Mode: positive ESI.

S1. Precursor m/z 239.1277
85.028 38 C4H5O2+
93.070 15 C7H9+
95.085 24 C7H11+
97.065 18 C6H9O+
105.070 32 C8H9+
107.085 32 C8H11+
109.065 18 C7H9O+
119.085 35 C9H11+
121.065 18 C8H9O+
123.080 21 C8H11O+
125.096 48 C8H13O+
133.065 21 C9H9O+
133.101 17 C10H13+
135.080 21 C9H11O+
137.060 17 C8H9O2+
137.096 51 C9H13O+
139.075 23 C8H11O2+
147.080 31 C10H11O+ (loss of C3H8O3)
149.096 15 C10H13O+ (loss of C3H6O3)
151.075 35 C9H11O2+ (loss of C4H8O2)
161.096 38 C11H13O+ (loss of C2H6O3)
163.075 19 C10H11O2+ (loss of C3H8O2)
165.091 30 C10H13O2+ (loss of C3H6O2)
175.075 16 C11H11O2+ (loss of C2H8O2)
179.070 60 C10H11O3+ (loss of C3H8O)
179.107 57 C11H15O2+ (loss of C2H4O2)
181.086 14 C10H13O3+ (loss of C3H6O)
193.086 40 C11H13O3+ (loss of C2H6O)
193.122 20 C12H17O2+ (loss of CH2O2)
197.117 15 C11H17O3+ (loss of C2H2O)
203.107 17 C13H15O2+ (loss of 2 H2O)
207.101 15 C12H15O3+ (loss of CH4O)
211.096 100 C11H15O4+ (loss of C2H4)
221.081 21
221.117 43 C13H17O3+ (loss of H2O)
239.127 46 precursor
Interpretation: Composition C13H19O4+; not identified further. Estimated probability 1.00. RT 6.3 min.

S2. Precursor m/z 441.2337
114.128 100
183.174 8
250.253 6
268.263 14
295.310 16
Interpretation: Unassigned. RT 6.3 min.

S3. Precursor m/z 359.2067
129.069 4 C10H9+
143.086 10 C11H11+
155.086 4 C12H11+
157.101 20 C12H13+
161.097 7 C11H13O+
167.085 12 C13H11+
171.080 6 C12H11O+
171.117 11 C13H15+
173.096 5 C12H13O+
175.112 7 C12H15O+
181.101 10 C14H13+
183.080 8 C13H11O+
185.096 52 C13H13O+
189.090 5 C12H13O2+
199.112 61
203.106 35
207.138 4 C13H19O2+
209.097 14
217.086 5
217.122 49
227.107 81 C15H15O2+
231.104 4
231.138 28 C15H19O2+
235.132 32
241.122 5 C16H17O2+
245.117 100 C15H17O3+
249.148 12 C15H21O3+
259.133 55 C16H19O3+
263.127 6 C15H19O4+ (loss of C3H12O3)
267.159 10 C15H23O4+ (loss of C3H8O3)
277.143 97 C16H21O4+ (loss of C2H10O3)
291.158 35 C17H23O4+ (loss of CH8O3)
309.169 9 C17H25O5+ (loss of CH6O2)
Interpretation: C18H31O7+; most likely C18H30O7 as [M+H]+. No structure assigned. Estimated probability 0.94. RT 6.4 min.

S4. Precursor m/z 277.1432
101.084 5
105.070 6 C8H9+
117.070 6 C9H9+
119.086 5 C9H11+
129.070 12 C10H9+
131.085 5 C10H11+
141.070 9 C11H9+
143.085 39 C11H11+
145.101 6 C11H13+
147.080 6 C10H11O+
155.086 9 C12H11+
157.101 58 C12H13+
167.085 27 C13H11+
171.080 12 C12H11O+
171.117 25 C13H15+
173.096 11 C12H13O+
175.075 5 C11H11O2+
175.112 10 C12H15O+
181.101 15 C14H13+ (loss of C2H8O4)
183.080 14 C13H11O+ (loss of C3H10O3)
185.096 90 C13H13O+ (loss of C3H8O3)
189.091 8 C12H13O2+ (loss of C4H8O2)
189.127 7 C13H17O+ (loss of C3H4O3)
199.075 7 C13H11O2+ (loss of C3H10O2)
199.112 86 C14H15O+ (loss of C2H6O3)
201.091 5 C13H13O2+ (loss of C3H8O2)
203.106 40 C13H15O2+ (loss of C3H6O2)
209.096 18 C15H13O+ (loss of CH8O3)
217.088 10
217.122 55 C14H17O2+ (loss of C2H4O2)
227.107 79 C15H15O2+ (loss of CH6O2)
231.138 25 C15H19O2+ (loss of CH2O2)
245.117 100 C15H17O3+ (loss of CH4O)
249.147 5
259.133 34 C16H19O3+ (loss of H2O)
277.144 42 precursor
Interpretation: Composition C16H21O4+; not identified further. Estimated probability 1.00. RT 6.4 min.

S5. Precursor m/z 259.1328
93.070 5 C7H9+
121.065 8 C8H9O+
121.101 5 C9H13+
129.070 8 C10H9+
141.070 4 C11H9+
143.086 12 C11H11+
149.060 7 C9H9O2+
155.085 4 C12H11+
157.101 28 C12H13+
163.111 6 C11H15O+ (loss of C5H4O2)
167.070 6 C9H11O3+ (loss of C7H8)
167.085 12 C13H11+ (loss of C3H8O3)
171.080 8 C12H11O+ (loss of C4H8O2)
171.117 11 C13H15+ (loss of C3H4O3)
181.085 7 C10H13O3+ (loss of C6H6)
181.101 6 C14H13+ (loss of C2H6O3)
183.080 6 C13H11O+ (loss of C3H8O2)
185.096 100 C13H13O+ (loss of C3H6O2)
185.132 9 C14H17+ (loss of C2H2O3)
199.074 8 C13H11O2+ (loss of C3H8O)
199.112 65 C14H15O+ (loss of C2H4O2)
199.148 5
209.096 8 C15H13O+ (loss of CH6O2)
213.090 4 C14H13O2+ (loss of C2H6O)
213.128 8 C15H17O+ (loss of CH2O2)
217.122 12 C14H17O2+ (loss of C2H2O)
227.107 49 C15H15O2+ (loss of CH4O)
231.138 5 C15H19O2+ (loss of CO)
241.123 4 C16H17O2+ (loss of H2O)
259.133 73 precursor
Interpretation: Composition C16H19O3+; not identified further. Estimated probability 1.00. RT 6.4 min.

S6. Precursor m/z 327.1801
119.085 6 C9H11+
129.070 7 C10H9+
133.065 8 C9H9O+
143.086 16 C11H11+
147.081 8 C10H11O+
157.101 27 C12H13+
161.097 8 C11H13O+
167.085 15 C13H11+
171.080 9 C12H11O+
171.117 21 C13H15+
173.096 7 C12H13O+
175.075 8 C11H11O2+
175.112 7 C12H15O+
181.101 9 C14H13+
183.080 8
185.096 54
189.091 12
189.128 10 C13H17O+
199.112 69 C14H15O+
203.107 21
209.096 18 C15H13O+
217.089 13
217.122 69 C14H17O2+
221.117 7 C13H17O3+
227.107 100 C15H15O2+
231.102 8 C14H15O3+ (loss of C3H12O3)
231.138 20 C15H19O2+ (loss of C2H8O4)
235.096 9
235.133 8 C14H19O3+ (loss of C3H8O3)
245.117 86 C15H17O3+ (loss of C2H10O3)
249.111 9 C14H17O4+ (loss of C3H10O2)
249.148 20 C15H21O3+ (loss of C2H6O3)
259.133 56 C16H19O3+ (loss of CH8O3)
263.128 19 C15H19O4+ (loss of C2H8O2)
277.143 50 C16H21O4+ (loss of CH6O2)
291.158 24 C17H23O4+ (loss of 2 H2O)
Interpretation: Composition C17H27O6+; not identified further. Estimated probability 1.00. RT 6.4 min.

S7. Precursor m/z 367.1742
95.049 6 C6H7O+
109.065 7 C7H9O+
119.086 6 C9H11+
135.080 6 C9H11O+
145.101 6 C11H13+
157.101 7 C12H13+
159.117 6 C12H15+
171.117 6 C13H15+
173.096 9 C12H13O+
183.117 6 C14H15+
187.112 6 C13H15O+
189.091 7 C12H13O2+
201.091 8 C13H13O2+
201.127 9 C14H17O+
215.107 9 C14H15O2+
229.087 6
229.122 10 C15H17O2+
243.101 7
243.138 11 C16H19O2+
247.132 6 C15H19O3+
257.118 8 C16H17O3+
257.153 6 C17H21O2+
261.113 6 C15H17O4+
271.133 10 C17H19O3+ (loss of C2H8O4)
275.127 7 C16H19O4+ (loss of C3H8O3)
285.148 8 C18H21O3+ (loss of CH6O4)
289.107 6 C16H17O5+ (loss of C3H10O2)
289.143 9 C17H21O4+ (loss of C2H6O3)
299.127 6 C18H19O4+ (loss of CH8O3)
303.158 10 C18H23O4+ (loss of CH2O2 + H2O)
317.138 7 C18H21O5+ (loss of CH6O2)
331.154 10 C19H23O5+ (loss of 2 H2O)
335.113 6
349.165 11 C19H25O6+ (loss of H2O)
350.168 6
367.173 100 precursor
Interpretation: Composition C19H27O7+; not identified further. Estimated probability 1.00. RT 6.4 min.

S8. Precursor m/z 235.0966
91.054 13 C7H7+
93.070 8 C7H9+
105.070 24 C8H9+
109.064 8 C7H9O+
119.085 30 C9H11+
123.080 8 C8H11O+
129.070 19 C10H9+
131.085 15 C10H11+
133.065 41 C9H9O+
133.101 18 C10H13+
147.080 71 C10H11O+ (loss of C3H4O3)
147.116 14 C11H15+ (loss of C2O4)
151.075 12 C9H11O2+ (loss of C4H4O2)
157.065 16 C11H9O+ (loss of C2H6O3)
157.101 13 C12H13+ (loss of CH2O4)
159.081 11 C11H11O+ (loss of C2H4O3)
161.060 42 C10H9O2+ (loss of C3H6O2)
161.096 33 C11H13O+ (loss of C2H2O3)
161.132 9
165.091 9 C10H13O2+ (loss of C3H2O2)
171.116 10
175.075 100 C11H11O2+ (loss of C2H4O2)
175.112 34
179.070 8 C10H11O3+ (loss of C3H4O)
179.106 8 C11H15O2+ (loss of C2O2)
185.059 9 C12H9O2+ (loss of CH6O2)
189.091 23 C12H13O2+ (loss of CH2O2)
189.127 23
193.085 13 C11H13O3+ (loss of C2H2O)
193.122 8
203.070 31 C12H11O3+ (loss of CH4O)
203.106 17
207.102 23 C12H15O3+ (loss of CO)
217.087 29 C13H13O3+ (loss of H2O)
217.122 22
235.097 51 precursor
Interpretation: Composition C13H15O4+; not identified further. Estimated probability 1.00. RT 6.4 min.

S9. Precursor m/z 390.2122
101.060 12 C5H9O2+
129.055 11 C6H9O3+
143.085 11 C11H11+
171.080 32 C12H11O+
175.075 14 C11H11O2+
185.096 39 C13H13O+
189.055 11 C11H9O3+
189.091 23 C12H13O2+
193.086 19 C11H13O3+
199.075 17 C13H11O2+
203.070 24 C12H11O3+
203.106 24 C13H15O2+
213.091 53 C14H13O2+
217.086 22
217.122 18
219.138 11
221.081 12
225.112 19 C12H17O4+
231.066 25
231.101 54
235.096 21
241.086 27
245.117 67 C15H17O3+
249.111 22
259.096 77 C15H15O4+
263.091 37
263.128 30 C15H19O4+
273.111 59 C16H17O4+
277.143 15 C16H21O4+
291.087 11
291.122 100 C16H19O5+ (loss of C2H13NO3)
295.117 26 C15H19O6+ (loss of C3H13NO2)
305.138 52 C17H21O5+ (loss of CH11NO3)
309.133 18 C16H21O6+ (loss of C2H11NO2)
323.148 64 C17H23O6+ (loss of CH9NO2)
341.160 13 C17H25O7+ (loss of CH7NO)
Interpretation: C18H32NO8+; most likely C18H28O8 as [M+NH4]+. No structure assigned. Estimated probability 0.95. RT 6.5 min.

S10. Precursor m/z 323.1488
119.086 30 C9H11+
133.101 24 C10H13+
135.080 24 C9H11O+
143.086 47 C11H11+
145.101 26 C11H13+
157.101 36 C12H13+
159.080 23 C11H11O+
161.096 29 C11H13O+
171.080 69 C12H11O+
171.117 27 C13H15+
173.096 29 C12H13O+
175.075 27 C11H11O2+
175.112 25 C12H15O+
185.096 71 C13H13O+
189.091 43 C12H13O2+
199.075 44
199.112 31 C14H15O+
203.106 68 C13H15O2+
213.091 100 C14H13O2+
217.086 36 C13H13O3+
217.122 62 C14H17O2+
227.107 35 C15H15O2+ (loss of C2H8O4)
231.102 85 C14H15O3+ (loss of C3H8O3)
231.137 33 C15H19O2+ (loss of C2H4O4)
241.086 38 C15H13O3+ (loss of C2H10O3)
245.117 99 C15H17O3+ (loss of C2H6O3)
249.111 24 C14H17O4+ (loss of C3H6O2)
259.096 48 C15H15O4+ (loss of C2H8O2)
259.133 35 C16H19O3+ (loss of CH2O2 + H2O)
263.127 43 C15H19O4+ (loss of C2H4O2)
273.112 63 C16H17O4+ (loss of CH6O2)
277.143 39 C16H21O4+ (loss of CH2O2)
291.123 45 C16H19O5+ (loss of CH4O)
305.138 51 C17H21O5+ (loss of H2O)
305.175 35
323.149 58 precursor
Interpretation: Composition C17H23O6+; not identified further. Estimated probability 1.00. RT 6.5 min.

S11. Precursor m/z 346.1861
119.086 14 C9H11+
131.085 7 C10H11+
145.101 6 C11H13+
155.085 10 C12H11+
157.101 15 C12H13+
159.080 12 C11H11O+
165.091 7 C10H13O2+
173.096 37 C12H13O+
175.112 7 C12H15O+
177.091 14 C11H13O2+
187.075 12 C12H11O2+
191.107 12
201.091 39 C13H13O2+
203.107 14 C13H15O2+
205.122 25 C13H17O2+
207.138 4 C13H19O2+
215.107 12 C14H15O2+
217.123 7 C14H17O2+
219.102 58 C13H15O3+
229.086 20 C14H13O3+
233.117 45 C14H17O3+
235.096 6 C13H15O4+
246.120 11
247.096 45 C14H15O4+ (loss of C2H13NO3)
251.128 26 C14H19O4+ (loss of C2H9NO3)
261.112 33 C15H17O4+ (loss of CH11NO3)
265.107 8 C14H17O5+ (loss of C2H11NO2)
265.143 5 C15H21O4+ (loss of CH7NO3)
278.147 6
279.122 100 C15H19O5+ (loss of CH9NO2)
297.133 50 C15H21O6+ (loss of CH7NO)
311.149 5 C16H23O6+ (loss of H2O + NH3)
315.143 6 C15H23O7+ (loss of CH5N)
329.159 6 C16H25O7+ (loss of NH3)
Interpretation: C16H28NO7+; most likely C16H24O7 as [M+NH4]+. No structure assigned. Estimated probability 1.00. RT 6.5 min.

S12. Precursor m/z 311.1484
91.054 7 C7H7+
117.070 11 C9H9+
131.085 21 C10H11+
135.080 6 C9H11O+
145.065 22 C10H9O+
145.101 8 C11H13+
159.080 74 C11H11O+
159.117 6 C12H15+
163.075 12 C10H11O2+
173.060 10
173.096 14 C12H13O+
177.091 33 C11H13O2+
183.117 12 C14H15+
187.075 72
187.111 19 C13H15O+
189.091 9 C12H13O2+
191.107 22 C12H15O2+
201.091 11 C13H13O2+
201.127 21 C14H17O+
205.086 41 C12H13O3+
205.122 13 C13H17O2+
209.117 9 C12H17O3+
215.071 9 C13H11O3+ (loss of C3H12O3)
219.102 100 C13H15O3+ (loss of C3H8O3)
219.138 7 C14H19O2+ (loss of C2H4O4)
229.122 17 C15H17O2+ (loss of CH6O4)
233.081 6 C13H13O4+ (loss of C3H10O2)
233.117 16 C14H17O3+ (loss of C2H6O3)
233.153 8 C15H21O2+ (loss of CH2O4)
247.096 40 C14H15O4+ (loss of C2H8O2)
247.133 22 C15H19O3+ (loss of CH2O2 + H2O)
251.127 29 C14H19O4+ (loss of C2H4O2)
261.148 13
265.107 7 C14H17O5+ (loss of C2H6O)
265.144 7 C15H21O4+ (loss of CH2O2)
279.122 22 C15H19O5+ (loss of CH4O)
Interpretation: C16H23O6+; most likely C16H22O6 as [M+H]+. No structure assigned. Estimated probability 0.92. RT 6.5 min.
Candidates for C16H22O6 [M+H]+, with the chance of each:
0.07 COC(=O)CCc1oc(CCCC(C)=O)c(C)c1C(=O)OC
0.03 trimethyl 6,7-dimethylidenecyclooctane-1,1,4-tricarboxylate, C=C1CC(C(=O)OC)CCC(C(=O)OC)(C(=O)OC)CC1=C
0.90 none of these

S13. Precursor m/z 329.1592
117.070 8 C9H9+
119.085 18 C9H11+
131.086 23 C10H11+
145.065 16 C10H9O+
145.101 14 C11H13+
147.080 13 C10H11O+
155.085 10 C12H11+
157.101 10 C12H13+
159.080 49 C11H11O+
161.096 8 C11H13O+
163.075 8 C10H11O2+
165.091 22 C10H13O2+
173.096 40 C12H13O+
177.091 24 C11H13O2+
187.075 48
187.112 9 C13H15O+
191.107 25 C12H15O2+
201.091 32 C13H13O2+
201.129 9
203.107 11 C13H15O2+
205.086 29
205.122 16 C13H17O2+
209.117 8 C12H17O3+
215.071 8 C13H11O3+
219.102 100 C13H15O3+
229.086 11 C14H13O3+
233.082 8
233.117 30 C14H17O3+ (loss of C2H8O4)
237.111 9
238.086 13
247.096 54 C14H15O4+ (loss of C2H10O3)
247.129 10
251.127 32 C14H19O4+ (loss of C2H6O3)
261.112 22 C15H17O4+ (loss of CH8O3)
265.106 16 C14H17O5+ (loss of C2H8O2)
279.122 52 C15H19O5+ (loss of CH6O2)
Interpretation: C16H25O7+; most likely C16H24O7 as [M+H]+. No structure assigned. Estimated probability 0.95. RT 6.5 min.

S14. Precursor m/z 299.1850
95.085 15 C7H11+
97.065 24 C6H9O+
101.060 16 C5H9O2+
109.101 7 C8H13+
113.060 9 C6H9O2+
113.096 31 C7H13O+
119.085 13 C9H11+
121.101 8 C9H13+
129.055 100 C6H9O3+
133.101 15 C10H13+
135.117 16 C10H15+
137.096 66 C9H13O+
147.080 12 C10H11O+
147.117 12 C11H15+
149.096 21 C10H13O+
151.075 10 C9H11O2+
155.107 77 C9H15O2+
161.096 11 C11H13O+
171.117 12 C13H15+
179.107 9 C11H15O2+
185.132 14 C14H17+
187.112 9 C13H15O+
189.091 24
189.127 25 C13H17O+
191.107 10
203.143 21 C14H19O+ (loss of C2H8O4)
207.102 17
213.127 9 C15H17O+ (loss of CH10O4)
221.118 13 C13H17O3+ (loss of C3H10O2)
221.153 8 C14H21O2+ (loss of C2H6O3)
223.133 11 C13H19O3+ (loss of C3H8O2)
231.138 51 C15H19O2+ (loss of CH8O3)
249.148 32 C15H21O3+ (loss of CH6O2)
263.164 36 C16H23O3+ (loss of 2 H2O)
281.174 69 C16H25O4+ (loss of H2O)
299.185 19 precursor
Interpretation: Composition C16H27O5+; not identified further. Estimated probability 1.00. RT 6.5 min.

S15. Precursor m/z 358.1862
129.070 8 C10H9+
143.085 10 C11H11+
145.101 13 C11H13+
157.101 7 C12H13+
167.085 5 C13H11+
171.080 49 C12H11O+
185.096 28 C13H13O+
187.112 10 C13H15O+
189.091 25 C12H13O2+
199.075 14
203.106 62
213.091 65 C14H13O2+
215.107 6 C14H15O2+
217.087 7
217.122 19 C14H17O2+
219.138 18 C14H19O2+
231.101 55 C14H15O3+
235.132 5 C14H19O3+
241.086 12 C15H13O3+
245.117 47 C15H17O3+
249.111 4 C14H17O4+
259.096 27 C15H15O4+ (loss of C2H13NO3)
263.127 100 C15H19O4+ (loss of C2H9NO3)
273.112 26 C16H17O4+ (loss of CH11NO3)
291.122 62 C16H19O5+ (loss of CH9NO2)
295.153 14 C16H23O5+ (loss of CH5NO2)
305.138 4 C17H21O5+ (loss of 2 H2O + NH3)
309.133 16 C16H21O6+ (loss of CH7NO)
323.148 31 C17H23O6+ (loss of H2O + NH3)
341.159 4 C17H25O7+ (loss of NH3)
Interpretation: C17H28NO7+; most likely C17H24O7 as [M+NH4]+. No structure assigned. Estimated probability 0.99. RT 6.5 min.

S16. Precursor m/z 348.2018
129.070 12 C10H9+
143.085 4 C11H11+
147.080 9 C10H11O+
161.096 7 C11H13O+
171.080 6 C12H11O+
175.075 13 C11H11O2+
179.107 15 C11H15O2+
189.091 46 C12H13O2+
193.122 6
203.106 14 C13H15O2+
207.102 19
217.086 26 C13H13O3+
221.117 21 C13H17O3+
231.101 10 C14H15O3+
235.096 7 C13H15O4+
239.128 26 C13H19O4+
249.112 100 C14H17O4+ (loss of C2H13NO3)
253.143 6 C14H21O4+ (loss of C2H9NO3)
263.127 21 C15H19O4+ (loss of CH11NO3)
267.122 8 C14H19O5+ (loss of C2H11NO2)
281.138 45 C15H21O5+ (loss of CH9NO2)
313.164 8 C16H25O6+ (loss of H2O + NH3)
Interpretation: C16H30NO7+; most likely C16H26O7 as [M+NH4]+. No structure assigned. Estimated probability 0.97. RT 6.6 min.

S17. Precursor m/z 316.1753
147.080 15 C10H11O+
161.096 21 C11H13O+
171.080 9 C12H11O+
179.107 13 C11H15O2+
189.091 100 C12H13O2+
193.122 15 C12H17O2+
203.107 5 C13H15O2+
207.102 32 C12H15O3+
217.086 17 C13H13O3+ (loss of C2H13NO3)
221.117 85 C13H17O3+ (loss of C2H9NO3)
231.102 6 C14H15O3+ (loss of CH11NO3)
235.096 21 C13H15O4+ (loss of C2H11NO2)
239.128 69 C13H19O4+ (loss of C2H7NO2)
249.112 46 C14H17O4+ (loss of CH9NO2)
253.107 6 C13H17O5+ (loss of C2H9NO)
267.122 17 C14H19O5+ (loss of CH7NO)
281.138 8 C15H21O5+ (loss of H2O + NH3)
285.133 8 C14H21O6+ (loss of CH5N)
299.149 9 C15H23O6+ (loss of NH3)
Interpretation: Composition C15H26NO6+; not identified further. Estimated probability 1.00. RT 6.6 min.

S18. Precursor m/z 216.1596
86.060 5 C4H8NO+
88.112 6 C5H14N+
101.060 16 C5H9O2+
114.055 5 C5H8NO2+
129.055 13 C6H9O3+ (loss of C5H13N)
156.138 61 C9H18NO+ (loss of C2H4O2)
184.133 100 C10H18NO2+ (loss of CH4O)
Interpretation: C11H22NO3+; most likely C11H21NO3 as [M+H]+. No structure assigned. Estimated probability 1.00. RT 6.6 min.

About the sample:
Source given for the study: environmental samples
Instrument: Q Exactive
Study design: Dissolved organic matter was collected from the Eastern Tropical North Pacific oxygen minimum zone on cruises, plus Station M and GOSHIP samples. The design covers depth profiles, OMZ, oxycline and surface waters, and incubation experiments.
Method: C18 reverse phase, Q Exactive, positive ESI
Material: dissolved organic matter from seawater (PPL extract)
Extract: solid phase extraction (PPL), methanol
Dataset: Lab ETNP 2017 and 2018
Tags: DOM, marine metabolomes
Accession: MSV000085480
